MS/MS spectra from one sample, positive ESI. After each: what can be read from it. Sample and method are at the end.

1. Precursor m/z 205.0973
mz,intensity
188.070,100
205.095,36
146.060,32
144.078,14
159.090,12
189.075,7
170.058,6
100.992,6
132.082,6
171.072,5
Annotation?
[M+H]+ of Tryptophan (C11H12N2O2); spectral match. c1ccc2c(CC(N)C(=O)O)c[nH]c2c1 Could also be O=C(O)CNCc1c[nH]c2ccccc12. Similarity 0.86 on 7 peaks. Retention 1.4 min.
Annotated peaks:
- m/z 146.060 C9H8NO+
- m/z 159.090 C10H11N2+
- m/z 170.058 C11H8NO+
- m/z 188.070 C11H10NO2+
- m/z 205.095 C11H13N2O2+ precursor

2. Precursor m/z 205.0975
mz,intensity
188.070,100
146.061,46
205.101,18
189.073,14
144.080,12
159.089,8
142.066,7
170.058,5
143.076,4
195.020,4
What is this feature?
C11H12N2O2, seen as [M+H]+. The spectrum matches Tryptophan, c1(CC(N)C(=O)O)c[nH]c2ccccc12 (MSI level 2). Alternative with the same formula: O=C(O)CNCc1c[nH]c2ccccc12. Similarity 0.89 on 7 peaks. Retention 1.5 min.
Annotated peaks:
- m/z 142.066 C10H8N+
- m/z 144.080 C10H10N+
- m/z 188.070 C11H10NO2+

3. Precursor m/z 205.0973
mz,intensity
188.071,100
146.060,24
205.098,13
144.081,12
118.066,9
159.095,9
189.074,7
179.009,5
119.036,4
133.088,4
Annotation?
Level 2: Tryptophan | C11H12N2O2 | [M+H]+ | NC(Cc1c[nH]c2ccccc12)C(=O)O The spectrum does not separate it from O=C(O)CNCc1c[nH]c2ccccc12. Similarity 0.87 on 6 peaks. Retention 1.6 min.
Annotated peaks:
- m/z 144.081 C10H10N+
- m/z 146.060 C9H8NO+
- m/z 188.071 C11H10NO2+
- m/z 205.098 C11H13N2O2+ precursor

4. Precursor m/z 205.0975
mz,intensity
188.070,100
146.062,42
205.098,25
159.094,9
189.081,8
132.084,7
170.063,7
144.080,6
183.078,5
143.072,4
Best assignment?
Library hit: Tryptophan; C11H12N2O2; [M+H]+; NC(Cc1c[nH]c2ccccc12)C(=O)O. Alternative with the same formula: O=C(O)CNCc1c[nH]c2ccccc12. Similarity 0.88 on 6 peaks. Retention 1.6 min.
Annotated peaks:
- m/z 144.080 C10H10N+
- m/z 188.070 C11H10NO2+
- m/z 205.098 C11H13N2O2+ precursor

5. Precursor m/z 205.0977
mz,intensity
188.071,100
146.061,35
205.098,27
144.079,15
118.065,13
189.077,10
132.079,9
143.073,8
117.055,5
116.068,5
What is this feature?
C11H12N2O2, seen as [M+H]+. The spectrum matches Tryptophan, NC(Cc1c[nH]c2ccccc12)C(=O)O (MSI level 2). Alternative with the same formula: O=C(O)CNCc1c[nH]c2ccccc12. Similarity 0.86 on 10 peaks. Retention 1.6 min.
Annotated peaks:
- m/z 118.065 C8H8N+
- m/z 132.079 C9H10N+
- m/z 144.079 C10H10N+
- m/z 188.071 C11H10NO2+
- m/z 205.098 C11H13N2O2+ precursor

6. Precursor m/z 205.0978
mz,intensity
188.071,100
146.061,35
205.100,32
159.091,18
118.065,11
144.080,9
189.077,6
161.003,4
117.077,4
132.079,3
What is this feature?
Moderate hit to Tryptophan, NC(Cc1c[nH]c2ccccc12)C(=O)O; C11H12N2O2 as [M+H]+. The formula is firmer than the structure. Alternative with the same formula: O=C(O)CNCc1c[nH]c2ccccc12. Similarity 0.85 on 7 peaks. Retention 1.7 min.
Annotated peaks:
- m/z 118.065 C8H8N+
- m/z 132.079 C9H10N+
- m/z 144.080 C10H10N+
- m/z 146.061 C9H8NO+
- m/z 159.091 C10H11N2+
- m/z 188.071 C11H10NO2+

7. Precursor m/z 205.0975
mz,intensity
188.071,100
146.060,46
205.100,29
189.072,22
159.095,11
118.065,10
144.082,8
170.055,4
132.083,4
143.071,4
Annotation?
Putatively Tryptophan (C11H12N2O2, [M+H]+): NC(Cc1c[nH]c2ccccc12)C(=O)O Ambiguous: O=C(O)CNCc1c[nH]c2ccccc12 fits too. Retention 1.8 min.
Annotated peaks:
- m/z 118.065 C8H8N+
- m/z 146.060 C9H8NO+
- m/z 188.071 C11H10NO2+

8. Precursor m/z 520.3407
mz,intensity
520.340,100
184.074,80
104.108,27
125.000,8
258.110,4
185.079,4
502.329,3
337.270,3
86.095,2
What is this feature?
LPC 18:2, C26H50NO7P, [M+H]+; lysophosphatidylcholine by its class-specific fragments. Double-bond position and branching are not determined. Retention 7.9 min.
Annotated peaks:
- m/z 104.108 C5H14NO+
- m/z 125.000 C2H6O4P+
- m/z 258.110 C8H21NO6P+
- m/z 337.270 C21H37O3+
- m/z 502.329 C26H49NO6P+
- m/z 520.340 C26H51NO7P+ precursor

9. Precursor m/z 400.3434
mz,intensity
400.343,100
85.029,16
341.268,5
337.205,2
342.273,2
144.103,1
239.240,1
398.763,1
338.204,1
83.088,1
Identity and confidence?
[M+H]+ of CAR 16:0, C23H45NO4 (rule-based lipid annotation). Branching and the place of the chain on the backbone are not determined. Retention 8.5 min.
Annotated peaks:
- m/z 85.029 C4H5O2+
- m/z 341.268 C20H37O4+
- m/z 400.343 C23H46NO4+ precursor

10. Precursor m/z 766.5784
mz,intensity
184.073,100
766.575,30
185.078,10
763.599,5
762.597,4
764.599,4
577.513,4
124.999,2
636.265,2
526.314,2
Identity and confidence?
ether phosphatidylcholine; PC O-36:5; C44H80NO7P; [M+H]+. Only the total of carbons and double bonds is known. Retention 10.1 min.
Annotated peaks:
- m/z 184.073 C5H15NO4P+
- m/z 766.575 C44H81NO7P+ precursor

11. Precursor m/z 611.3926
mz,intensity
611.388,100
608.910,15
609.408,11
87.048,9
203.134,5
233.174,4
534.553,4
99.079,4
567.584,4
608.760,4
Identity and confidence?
Not annotated. Retention 11.4 min.

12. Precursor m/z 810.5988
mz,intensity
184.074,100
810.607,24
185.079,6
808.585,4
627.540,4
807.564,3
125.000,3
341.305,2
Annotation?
Fragments are those of a phosphatidylcholine. Mass fits PC 38:4, C46H84NO8P, as [M+H]+. Sum composition; the individual chains are not resolved. Retention 11.5 min.

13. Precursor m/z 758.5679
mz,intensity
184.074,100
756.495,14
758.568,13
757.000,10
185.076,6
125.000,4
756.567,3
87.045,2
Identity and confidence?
PC 34:2, C42H80NO8P, [M+H]+; phosphatidylcholine by its class-specific fragments. Only the total of carbons and double bonds is known. Retention 12.6 min.

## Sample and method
Organism: Mus musculus
Instrument: maXis
Sample metadata: material: placenta
Project: CalTech murine model autism study
